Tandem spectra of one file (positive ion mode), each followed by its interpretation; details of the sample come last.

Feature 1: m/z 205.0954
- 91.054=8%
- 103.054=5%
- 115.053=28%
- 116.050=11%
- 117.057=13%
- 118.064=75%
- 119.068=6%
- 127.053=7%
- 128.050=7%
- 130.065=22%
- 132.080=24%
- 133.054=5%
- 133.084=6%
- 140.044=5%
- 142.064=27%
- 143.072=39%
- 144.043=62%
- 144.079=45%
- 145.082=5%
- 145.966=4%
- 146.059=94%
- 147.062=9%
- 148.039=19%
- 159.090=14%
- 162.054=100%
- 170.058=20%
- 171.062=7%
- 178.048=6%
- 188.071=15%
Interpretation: Composition C11H13N2O2+; not identified further. Confidence 1.00. RT 52 s.
Fragment ions: 91.054 C7H7+; 103.054 C8H7+; 115.053 C9H7+ (C2H6N2O2 lost); 116.050 C8H6N+ (C3H7NO2 lost); 118.064 C8H8N+ (C3H5NO2 lost); 127.053 C10H7+ (CH6N2O2 lost); 128.050 C9H6N+ (C2H7NO2 lost); 130.065 C9H8N+ (C2H5NO2 lost); 132.080 C9H10N+ (C2H3NO2 lost); 142.064 C10H8N+ (CH5NO2 lost); 144.043 C9H6NO+ (C2H7NO lost); 144.079 C10H10N+ (CH3NO2 lost); 146.059 C9H8NO+ (C2H5NO lost); 148.039 C8H6NO2+ (C3H7N lost); 159.090 C10H11N2+ (CH2O2 lost); 162.054 C9H8NO2+ (C2H5N lost); 188.071 C11H10NO2+ (NH3 lost)

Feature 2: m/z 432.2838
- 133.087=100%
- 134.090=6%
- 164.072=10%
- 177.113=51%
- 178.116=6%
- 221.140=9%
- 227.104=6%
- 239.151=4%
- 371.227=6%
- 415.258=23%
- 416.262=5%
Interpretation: Composition C18H42NO10+; not identified further. Likely class: Organooxygen compounds. Confidence 1.00. RT 203 s.
Fragment ions: 177.113 C8H17O4+; 221.140 C10H21O5+; 227.104 C15H15O2+; 371.227 C16H35O9+ (C2H7NO lost)

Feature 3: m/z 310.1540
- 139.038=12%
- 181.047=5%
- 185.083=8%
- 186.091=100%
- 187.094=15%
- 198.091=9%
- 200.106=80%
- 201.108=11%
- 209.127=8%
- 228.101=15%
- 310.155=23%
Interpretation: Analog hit: ondansetron | Cc1nccn1CC1CCc2c(c3ccccc3n2C)C1=O | [M+H]+ | delta +15.9949 | +O. That gives C18H19N3O2 ([M+H]+). The formula is firmer than the structure. RT 187 s.
Fragment ions: 186.091 C12H12NO+; 198.091 C13H12NO+; 200.106 C13H14NO+; 228.101 C14H14NO2+ (C4H6N2 lost); 310.155 precursor

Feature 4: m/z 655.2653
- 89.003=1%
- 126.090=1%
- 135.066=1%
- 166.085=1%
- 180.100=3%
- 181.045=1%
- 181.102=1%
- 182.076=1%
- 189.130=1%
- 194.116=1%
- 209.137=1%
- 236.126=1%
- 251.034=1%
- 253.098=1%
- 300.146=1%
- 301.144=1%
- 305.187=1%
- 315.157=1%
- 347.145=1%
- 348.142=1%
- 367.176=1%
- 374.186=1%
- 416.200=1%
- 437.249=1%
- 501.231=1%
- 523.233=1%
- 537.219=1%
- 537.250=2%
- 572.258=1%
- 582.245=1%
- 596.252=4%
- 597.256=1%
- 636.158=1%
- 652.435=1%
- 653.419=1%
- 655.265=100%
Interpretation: Formula C35H37F3N2O7 ([M+H]+), rings plus double bonds: 17. No structure assigned. RT 417 s.
Fragment ions: 126.090 C7H12NO+; 166.085 C9H12NO2+; 182.076 C10H10F2N+; 209.137 C9H21O5+; 367.176 C19H27O7+; 582.245 C33H35F3NO5+ (C2H3NO2 lost); 655.265 precursor

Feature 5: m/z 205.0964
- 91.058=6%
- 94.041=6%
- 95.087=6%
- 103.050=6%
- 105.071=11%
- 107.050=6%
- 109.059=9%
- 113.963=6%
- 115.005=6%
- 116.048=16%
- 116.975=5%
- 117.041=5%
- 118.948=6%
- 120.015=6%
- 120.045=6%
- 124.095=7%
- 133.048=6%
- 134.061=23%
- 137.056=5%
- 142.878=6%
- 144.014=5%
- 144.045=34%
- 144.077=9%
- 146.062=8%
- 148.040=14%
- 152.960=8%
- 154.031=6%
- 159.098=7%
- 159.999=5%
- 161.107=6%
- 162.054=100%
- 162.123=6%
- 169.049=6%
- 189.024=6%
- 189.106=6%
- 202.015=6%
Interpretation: C11H13N2O2+; most likely C11H12N2O2 as [M+H]+. No structure assigned. Confidence 0.93. RT 122 s.
Fragment ions: 103.050 C3H7N2O2+; 107.050 C7H7O+ (C4H6N2O lost); 120.045 C7H6NO+ (C4H7NO lost); 134.061 C8H8NO+ (C3H5NO lost); 144.045 C9H6NO+ (C2H7NO lost); 148.040 C8H6NO2+ (C3H7N lost); 161.107 C10H13N2+ (CO2 lost); 162.054 C9H8NO2+ (C2H5N lost)

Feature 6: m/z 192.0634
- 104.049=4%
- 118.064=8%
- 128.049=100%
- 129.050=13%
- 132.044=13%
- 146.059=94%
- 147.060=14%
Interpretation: Composition C10H10NO3+; not identified further. Confidence 1.00. RT 177 s.
Fragment ions: 104.049 C7H6N+ (C3H4O3 lost); 118.064 C8H8N+ (C2H2O3 lost); 128.049 C9H6N+ (CH2O2 + H2O lost); 132.044 C8H6NO+ (C2H4O2 lost); 146.059 C9H8NO+ (CH2O2 lost)

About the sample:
Organisms in the study include: Homo sapiens, Rattus norvegicus
Instrument: maXis
Preparation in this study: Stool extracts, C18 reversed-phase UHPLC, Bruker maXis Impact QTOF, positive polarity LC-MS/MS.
Material: stool
Method: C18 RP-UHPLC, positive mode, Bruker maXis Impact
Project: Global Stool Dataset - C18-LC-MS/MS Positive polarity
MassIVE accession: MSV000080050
